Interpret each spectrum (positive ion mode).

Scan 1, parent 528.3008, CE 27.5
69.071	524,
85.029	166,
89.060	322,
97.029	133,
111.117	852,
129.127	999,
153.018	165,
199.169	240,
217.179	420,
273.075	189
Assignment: Ion C23H46NO12+, likely [M+NH4]+ of C23H42O12; structure open.
Peak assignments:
  69.071 C5H9+
  85.029 C4H5O2+
  89.060 C4H9O2+
  97.029 C5H5O2+
  111.117 C8H15+
  129.127 C8H17O+
  153.018 C7H5O4+
  199.169 C12H23O2+
  217.179 C12H25O3+
  273.075 C15H13O5+

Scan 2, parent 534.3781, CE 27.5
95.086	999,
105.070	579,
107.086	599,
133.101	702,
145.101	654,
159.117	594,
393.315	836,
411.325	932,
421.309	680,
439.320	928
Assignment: Level 3: related to the [M+NH4]+ ion of Alisol B 23-acetate, CC(=O)OC(CC(C)C1=C2CC(O)C3C4(C)CCC(=O)C(C)(C)C4CCC3(C)C2(C)CC1)C1OC1(C)C, with +O -CH2 (+1.9793 Da). Formula C31H48O6, [M+NH4]+. The link is tentative.
Peak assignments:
  95.086 C7H11+
  105.070 C8H9+
  107.086 C8H11+
  133.101 C10H13+
  145.101 C11H13+
  159.117 C12H15+
  421.309 C29H41O2+
  439.320 C29H43O3+ (C2H9NO3 lost)

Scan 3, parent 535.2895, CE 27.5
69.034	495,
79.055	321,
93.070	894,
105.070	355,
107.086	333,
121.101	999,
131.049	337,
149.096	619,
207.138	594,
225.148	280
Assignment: Ion formula C29H43O9+; adduct and structure open.
Peak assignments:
  69.034 C4H5O+
  79.055 C6H7+
  93.070 C7H9+
  105.070 C8H9+
  107.086 C8H11+
  121.101 C9H13+
  131.049 C9H7O+
  149.096 C10H13O+
  207.138 C13H19O2+
  225.148 C13H21O3+

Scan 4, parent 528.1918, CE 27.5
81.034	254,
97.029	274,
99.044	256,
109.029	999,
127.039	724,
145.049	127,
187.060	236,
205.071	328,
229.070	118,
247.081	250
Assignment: Ion C20H34NO15+, likely [M+NH4]+ of C20H30O15; structure open. Class: Carboxylic acids and derivatives.
Peak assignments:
  81.034 C5H5O+
  97.029 C5H5O2+
  99.044 C5H7O2+
  109.029 C6H5O2+
  127.039 C6H7O3+
  145.049 C6H9O4+
  187.060 C8H11O5+
  205.071 C8H13O6+
  229.070 C10H13O6+
  247.081 C10H15O7+

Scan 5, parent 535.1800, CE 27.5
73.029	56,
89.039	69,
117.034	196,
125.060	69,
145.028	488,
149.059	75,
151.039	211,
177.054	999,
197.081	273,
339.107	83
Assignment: Ion formula C26H31O12+; adduct and structure open.
Peak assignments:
  73.029 C3H5O2+
  89.039 C7H5+
  117.034 C8H5O+
  125.060 C7H9O2+
  145.028 C9H5O2+
  149.059 C9H9O2+
  151.039 C8H7O3+
  177.054 C10H9O3+
  197.081 C10H13O4+
  339.107 C16H19O8+

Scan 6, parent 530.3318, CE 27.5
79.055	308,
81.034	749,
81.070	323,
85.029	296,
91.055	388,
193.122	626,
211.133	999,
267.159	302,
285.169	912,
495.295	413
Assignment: Ion C27H48NO9+, likely [M+NH4]+ of C27H44O9; structure open.
Peak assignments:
  79.055 C6H7+
  81.034 C5H5O+
  81.070 C6H9+
  85.029 C4H5O2+
  91.055 C7H7+
  193.122 C12H17O2+
  211.133 C12H19O3+
  267.159 C15H23O4+
  285.169 C15H25O5+
  495.295 C27H43O8+ (H2O + NH3 lost)

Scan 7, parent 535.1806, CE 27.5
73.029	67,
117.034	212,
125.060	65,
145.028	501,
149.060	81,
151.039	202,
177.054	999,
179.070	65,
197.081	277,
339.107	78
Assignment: Ion C26H31O12+, likely [M+H]+ of C26H30O12; structure open.
Peak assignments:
  73.029 C3H5O2+
  117.034 C8H5O+
  125.060 C7H9O2+
  145.028 C9H5O2+
  149.060 C9H9O2+
  151.039 C8H7O3+
  177.054 C10H9O3+
  179.070 C10H11O3+
  197.081 C10H13O4+
  339.107 C16H19O8+

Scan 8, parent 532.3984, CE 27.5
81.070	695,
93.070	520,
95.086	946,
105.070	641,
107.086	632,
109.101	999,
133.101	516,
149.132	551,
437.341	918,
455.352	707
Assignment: Ion C32H54NO5+, likely [M+NH4]+ of C32H50O5; structure open. Class: Prenol lipids.
Peak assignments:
  81.070 C6H9+
  93.070 C7H9+
  95.086 C7H11+
  105.070 C8H9+
  107.086 C8H11+
  109.101 C8H13+
  133.101 C10H13+
  149.132 C11H17+
  437.341 C30H45O2+ (C2H9NO3 lost)
  455.352 C30H47O3+ (C2H7NO2 lost)

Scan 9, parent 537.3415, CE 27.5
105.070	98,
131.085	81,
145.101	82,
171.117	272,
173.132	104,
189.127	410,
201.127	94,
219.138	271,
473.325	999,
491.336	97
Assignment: Ion C30H49O8+, likely [M+H]+ of C30H48O8; structure open.
Peak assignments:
  105.070 C8H9+
  131.085 C10H11+
  145.101 C11H13+
  171.117 C13H15+
  173.132 C13H17+
  189.127 C13H17O+
  201.127 C14H17O+
  219.138 C14H19O2+
  473.325 C29H45O5+ (CH2O2 + H2O lost)
  491.336 C29H47O6+ (CH2O2 lost)

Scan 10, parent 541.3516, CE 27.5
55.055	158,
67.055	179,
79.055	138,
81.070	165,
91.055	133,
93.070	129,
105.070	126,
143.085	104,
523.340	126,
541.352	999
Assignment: Ion formula C33H49O6+; adduct and structure open.
Peak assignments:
  55.055 C4H7+
  67.055 C5H7+
  79.055 C6H7+
  81.070 C6H9+
  91.055 C7H7+
  93.070 C7H9+
  105.070 C8H9+
  143.085 C11H11+
  523.340 C33H47O5+ (H2O lost)
  541.352 precursor

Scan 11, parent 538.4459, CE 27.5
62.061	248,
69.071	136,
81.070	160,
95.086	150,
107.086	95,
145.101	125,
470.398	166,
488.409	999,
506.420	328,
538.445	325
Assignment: Ion formula C32H60NO5+; adduct and structure open.
Peak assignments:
  62.061 C2H8NO+
  69.071 C5H9+
  81.070 C6H9+
  95.086 C7H11+
  107.086 C8H11+
  145.101 C11H13+
  470.398 C31H52NO2+ (CH8O3 lost)
  488.409 C31H54NO3+ (CH6O2 lost)
  506.420 C31H56NO4+ (CH4O lost)
  538.445 precursor

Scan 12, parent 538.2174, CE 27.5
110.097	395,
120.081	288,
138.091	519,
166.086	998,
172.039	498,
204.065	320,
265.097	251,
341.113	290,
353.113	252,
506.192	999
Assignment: Ion C28H32N3O8+, likely [M+H]+ of C28H31N3O8; structure open.
Peak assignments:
  110.097 C7H12N+
  120.081 C8H10N+
  138.091 C8H12NO+
  166.086 C9H12NO2+
  172.039 C10H6NO2+
  204.065 C11H10NO3+
  265.097 C16H13N2O2+
  341.113 C18H17N2O5+
  353.113 C19H17N2O5+
  506.192 C27H28N3O7+ (CH4O lost)

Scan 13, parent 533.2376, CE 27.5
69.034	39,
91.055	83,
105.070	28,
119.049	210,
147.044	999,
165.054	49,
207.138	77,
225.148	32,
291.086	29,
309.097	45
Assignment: Ion formula C28H37O10+; adduct and structure open.
Peak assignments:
  91.055 C7H7+
  119.049 C8H7O+
  147.044 C9H7O2+
  165.054 C9H9O3+
  207.138 C13H19O2+
  309.097 C15H17O7+

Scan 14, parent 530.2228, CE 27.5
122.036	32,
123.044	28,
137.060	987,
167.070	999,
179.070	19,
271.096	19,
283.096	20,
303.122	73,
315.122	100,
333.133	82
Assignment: Ion C24H36NO12+, likely [M+NH4]+ of C24H32O12; structure open.
Peak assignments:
  137.060 C8H9O2+
  167.070 C9H11O3+
  303.122 C17H19O5+
  333.133 C18H21O6+

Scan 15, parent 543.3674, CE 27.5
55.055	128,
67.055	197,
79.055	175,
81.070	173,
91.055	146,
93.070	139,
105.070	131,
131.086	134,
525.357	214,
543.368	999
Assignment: Ion formula C33H51O6+; adduct and structure open.
Peak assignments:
  55.055 C4H7+
  67.055 C5H7+
  79.055 C6H7+
  81.070 C6H9+
  91.055 C7H7+
  93.070 C7H9+
  105.070 C8H9+
  131.086 C10H11+
  525.357 C33H49O5+ (H2O lost)
  543.368 precursor

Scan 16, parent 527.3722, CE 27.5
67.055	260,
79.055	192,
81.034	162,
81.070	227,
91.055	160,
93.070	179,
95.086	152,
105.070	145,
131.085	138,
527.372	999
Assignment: Ion formula C33H51O5+; adduct and structure open.
Peak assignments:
  67.055 C5H7+
  79.055 C6H7+
  81.034 C5H5O+
  81.070 C6H9+
  91.055 C7H7+
  93.070 C7H9+
  95.086 C7H11+
  105.070 C8H9+
  131.085 C10H11+
  527.372 precursor

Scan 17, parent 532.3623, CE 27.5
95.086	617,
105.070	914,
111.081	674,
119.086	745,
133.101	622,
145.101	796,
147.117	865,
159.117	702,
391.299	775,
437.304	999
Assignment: Ion formula C31H50NO6+; adduct and structure open.
Peak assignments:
  95.086 C7H11+
  105.070 C8H9+
  111.081 C7H11O+
  119.086 C9H11+
  133.101 C10H13+
  145.101 C11H13+
  147.117 C11H15+
  159.117 C12H15+
  391.299 C28H39O+
  437.304 C29H41O3+ (C2H9NO3 lost)

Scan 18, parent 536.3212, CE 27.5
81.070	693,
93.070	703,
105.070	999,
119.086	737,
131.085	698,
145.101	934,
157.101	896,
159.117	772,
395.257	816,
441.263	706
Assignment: Ion C29H46NO8+, likely [M+NH4]+ of C29H42O8; structure open.
Peak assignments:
  81.070 C6H9+
  93.070 C7H9+
  105.070 C8H9+
  119.086 C9H11+
  131.085 C10H11+
  145.101 C11H13+
  157.101 C12H13+
  159.117 C12H15+
  395.257 C26H35O3+
  441.263 C27H37O5+ (C2H9NO3 lost)

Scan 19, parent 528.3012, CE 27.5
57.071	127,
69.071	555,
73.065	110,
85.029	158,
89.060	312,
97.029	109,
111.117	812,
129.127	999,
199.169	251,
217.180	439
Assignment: Ion C23H46NO12+, likely [M+NH4]+ of C23H42O12; structure open.
Peak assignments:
  57.071 C4H9+
  69.071 C5H9+
  73.065 C4H9O+
  85.029 C4H5O2+
  89.060 C4H9O2+
  97.029 C5H5O2+
  111.117 C8H15+
  129.127 C8H17O+
  199.169 C12H23O2+
  217.180 C12H25O3+

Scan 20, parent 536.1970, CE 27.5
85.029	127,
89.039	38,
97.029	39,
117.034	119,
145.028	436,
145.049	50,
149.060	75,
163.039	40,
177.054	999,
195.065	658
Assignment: C22H30O14, [M+NH4]+: Arillatose B or an isomer (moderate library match). COc1cc(C=CC(=O)OCC2OC(OC3(CO)OC(CO)C(O)C3O)C(O)C(O)C2O)ccc1O. Belongs to Phenylpropanoids and polyketides > Cinnamic acids and derivatives.
Peak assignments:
  85.029 C4H5O2+
  89.039 C7H5+
  97.029 C5H5O2+
  117.034 C8H5O+
  145.028 C9H5O2+
  145.049 C6H9O4+
  149.060 C9H9O2+
  163.039 C9H7O3+
  177.054 C10H9O3+

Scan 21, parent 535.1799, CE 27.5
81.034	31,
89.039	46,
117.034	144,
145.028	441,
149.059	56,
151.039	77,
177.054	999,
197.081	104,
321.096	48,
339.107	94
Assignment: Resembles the [M+H-H2O]+ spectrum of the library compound (C=CC1C(OC2OC(CO)C(O)C(OC(=O)C=Cc3ccc(O)c(OC)c3)C2O)OC=C2C(=O)OCCC21O, m/z 533.1654); the precursor differs by +H2. Ion formula C26H31O12+. Treat the relationship as a lead only.
Peak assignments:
  89.039 C7H5+
  117.034 C8H5O+
  145.028 C9H5O2+
  149.059 C9H9O2+
  177.054 C10H9O3+
  197.081 C10H13O4+
  339.107 C16H19O8+

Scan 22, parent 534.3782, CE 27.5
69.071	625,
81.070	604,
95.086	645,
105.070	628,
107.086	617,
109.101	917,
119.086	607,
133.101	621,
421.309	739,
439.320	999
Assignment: Ion formula C31H52NO6+; adduct and structure open.
Peak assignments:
  69.071 C5H9+
  81.070 C6H9+
  95.086 C7H11+
  105.070 C8H9+
  107.086 C8H11+
  109.101 C8H13+
  119.086 C9H11+
  133.101 C10H13+
  421.309 C29H41O2+
  439.320 C29H43O3+ (C2H9NO3 lost)

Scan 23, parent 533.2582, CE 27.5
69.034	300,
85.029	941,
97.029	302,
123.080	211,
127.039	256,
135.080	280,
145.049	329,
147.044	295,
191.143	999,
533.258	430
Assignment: Ion formula C25H41O12+; adduct and structure open.
Peak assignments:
  69.034 C4H5O+
  85.029 C4H5O2+
  97.029 C5H5O2+
  123.080 C8H11O+
  127.039 C6H7O3+
  135.080 C9H11O+
  145.049 C6H9O4+
  147.044 C9H7O2+
  191.143 C13H19O+
  533.258 precursor

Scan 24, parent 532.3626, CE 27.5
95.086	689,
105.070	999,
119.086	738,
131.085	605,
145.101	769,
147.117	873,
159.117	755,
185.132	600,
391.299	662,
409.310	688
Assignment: Ion formula C31H50NO6+; adduct and structure open.
Peak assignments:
  95.086 C7H11+
  105.070 C8H9+
  119.086 C9H11+
  131.085 C10H11+
  145.101 C11H13+
  147.117 C11H15+
  159.117 C12H15+
  185.132 C14H17+
  391.299 C28H39O+
  409.310 C28H41O2+

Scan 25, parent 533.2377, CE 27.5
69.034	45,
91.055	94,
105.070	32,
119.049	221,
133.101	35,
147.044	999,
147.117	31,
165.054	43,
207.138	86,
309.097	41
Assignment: Ion formula C28H37O10+; adduct and structure open.
Peak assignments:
  69.034 C4H5O+
  91.055 C7H7+
  119.049 C8H7O+
  147.044 C9H7O2+
  165.054 C9H9O3+
  207.138 C13H19O2+
  309.097 C15H17O7+

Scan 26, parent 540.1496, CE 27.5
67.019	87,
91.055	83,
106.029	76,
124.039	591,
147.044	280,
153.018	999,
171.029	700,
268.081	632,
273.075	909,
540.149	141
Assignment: Ion formula C27H26NO11+; adduct and structure open.
Peak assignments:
  67.019 C4H3O+
  91.055 C7H7+
  106.029 C6H4NO+
  124.039 C6H6NO2+
  147.044 C9H7O2+
  153.018 C7H5O4+
  171.029 C7H7O5+
  268.081 C12H14NO6+
  273.075 C15H13O5+
  540.149 precursor

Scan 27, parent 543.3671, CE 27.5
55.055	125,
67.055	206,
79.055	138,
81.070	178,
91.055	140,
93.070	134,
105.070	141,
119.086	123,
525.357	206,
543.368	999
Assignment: Ion formula C33H51O6+; adduct and structure open.
Peak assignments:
  55.055 C4H7+
  67.055 C5H7+
  79.055 C6H7+
  81.070 C6H9+
  91.055 C7H7+
  93.070 C7H9+
  105.070 C8H9+
  119.086 C9H11+
  525.357 C33H49O5+ (H2O lost)
  543.368 precursor

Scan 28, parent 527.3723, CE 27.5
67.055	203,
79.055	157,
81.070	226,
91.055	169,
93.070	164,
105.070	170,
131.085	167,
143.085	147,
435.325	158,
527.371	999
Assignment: Ion formula C33H51O5+; adduct and structure open.
Peak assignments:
  67.055 C5H7+
  79.055 C6H7+
  81.070 C6H9+
  91.055 C7H7+
  93.070 C7H9+
  105.070 C8H9+
  131.085 C10H11+
  143.085 C11H11+
  435.325 C30H43O2+ (C3H8O3 lost)
  527.371 precursor

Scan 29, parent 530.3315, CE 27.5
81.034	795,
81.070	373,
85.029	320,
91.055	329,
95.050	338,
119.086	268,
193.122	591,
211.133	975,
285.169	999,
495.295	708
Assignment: Ion C27H48NO9+, likely [M+NH4]+ of C27H44O9; structure open.
Peak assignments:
  81.034 C5H5O+
  81.070 C6H9+
  85.029 C4H5O2+
  91.055 C7H7+
  95.050 C6H7O+
  119.086 C9H11+
  193.122 C12H17O2+
  211.133 C12H19O3+
  285.169 C15H25O5+
  495.295 C27H43O8+ (H2O + NH3 lost)

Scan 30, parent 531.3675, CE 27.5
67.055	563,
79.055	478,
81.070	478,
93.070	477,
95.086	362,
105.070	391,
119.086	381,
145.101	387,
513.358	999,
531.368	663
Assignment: Ion formula C32H51O6+; adduct and structure open.
Peak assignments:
  67.055 C5H7+
  79.055 C6H7+
  81.070 C6H9+
  93.070 C7H9+
  95.086 C7H11+
  105.070 C8H9+
  119.086 C9H11+
  145.101 C11H13+
  513.358 C32H49O5+ (H2O lost)
  531.368 precursor

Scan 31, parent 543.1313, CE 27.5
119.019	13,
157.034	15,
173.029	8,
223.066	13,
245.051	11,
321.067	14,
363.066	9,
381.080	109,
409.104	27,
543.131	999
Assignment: No confident match or formula.

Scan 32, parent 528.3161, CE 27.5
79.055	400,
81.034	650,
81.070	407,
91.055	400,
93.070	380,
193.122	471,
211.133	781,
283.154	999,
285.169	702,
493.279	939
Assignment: Ion C27H46NO9+, likely [M+NH4]+ of C27H42O9; structure open.
Peak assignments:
  79.055 C6H7+
  81.034 C5H5O+
  81.070 C6H9+
  91.055 C7H7+
  93.070 C7H9+
  193.122 C12H17O2+
  211.133 C12H19O3+
  283.154 C15H23O5+
  285.169 C15H25O5+
  493.279 C27H41O8+ (H2O + NH3 lost)

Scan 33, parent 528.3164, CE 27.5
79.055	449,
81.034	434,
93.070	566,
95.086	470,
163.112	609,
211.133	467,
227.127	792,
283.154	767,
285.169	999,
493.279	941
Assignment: Ion C27H46NO9+, likely [M+NH4]+ of C27H42O9; structure open.
Peak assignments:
  79.055 C6H7+
  81.034 C5H5O+
  93.070 C7H9+
  95.086 C7H11+
  163.112 C11H15O+
  211.133 C12H19O3+
  227.127 C12H19O4+
  283.154 C15H23O5+
  285.169 C15H25O5+
  493.279 C27H41O8+ (H2O + NH3 lost)

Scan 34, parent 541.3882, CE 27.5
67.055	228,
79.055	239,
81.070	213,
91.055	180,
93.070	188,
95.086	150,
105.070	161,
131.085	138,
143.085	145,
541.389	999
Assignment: Ion formula C34H53O5+; adduct and structure open.
Peak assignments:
  67.055 C5H7+
  79.055 C6H7+
  81.070 C6H9+
  91.055 C7H7+
  93.070 C7H9+
  95.086 C7H11+
  105.070 C8H9+
  131.085 C10H11+
  143.085 C11H11+
  541.389 precursor

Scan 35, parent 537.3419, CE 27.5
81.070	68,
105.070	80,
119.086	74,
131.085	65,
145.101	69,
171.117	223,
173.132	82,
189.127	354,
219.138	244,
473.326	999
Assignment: Ion C30H49O8+, likely [M+H]+ of C30H48O8; structure open.
Peak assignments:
  81.070 C6H9+
  105.070 C8H9+
  119.086 C9H11+
  131.085 C10H11+
  145.101 C11H13+
  171.117 C13H15+
  173.132 C13H17+
  189.127 C13H17O+
  219.138 C14H19O2+
  473.326 C29H45O5+ (CH2O2 + H2O lost)

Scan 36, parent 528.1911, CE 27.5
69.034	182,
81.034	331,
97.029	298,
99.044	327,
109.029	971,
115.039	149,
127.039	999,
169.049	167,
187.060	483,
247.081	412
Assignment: Ion C20H34NO15+, likely [M+NH4]+ of C20H30O15; structure open.
Peak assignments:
  69.034 C4H5O+
  81.034 C5H5O+
  97.029 C5H5O2+
  99.044 C5H7O2+
  109.029 C6H5O2+
  115.039 C5H7O3+
  127.039 C6H7O3+
  169.049 C8H9O4+
  187.060 C8H11O5+
  247.081 C10H15O7+

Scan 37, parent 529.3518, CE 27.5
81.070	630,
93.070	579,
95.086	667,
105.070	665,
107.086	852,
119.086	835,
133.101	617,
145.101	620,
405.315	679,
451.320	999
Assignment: Ion formula C32H49O6+; adduct and structure open. Class: Prenol lipids.
Peak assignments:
  81.070 C6H9+
  93.070 C7H9+
  95.086 C7H11+
  105.070 C8H9+
  107.086 C8H11+
  119.086 C9H11+
  133.101 C10H13+
  145.101 C11H13+
  405.315 C29H41O+
  451.320 C30H43O3+ (C2H6O3 lost)

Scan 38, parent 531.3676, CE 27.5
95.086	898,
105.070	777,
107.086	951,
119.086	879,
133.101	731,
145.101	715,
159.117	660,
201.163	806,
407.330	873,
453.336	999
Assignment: Ion formula C32H51O6+; adduct and structure open.
Peak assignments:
  95.086 C7H11+
  105.070 C8H9+
  107.086 C8H11+
  119.086 C9H11+
  133.101 C10H13+
  145.101 C11H13+
  159.117 C12H15+
  201.163 C15H21+
  407.330 C29H43O+
  453.336 C30H45O3+ (C2H6O3 lost)
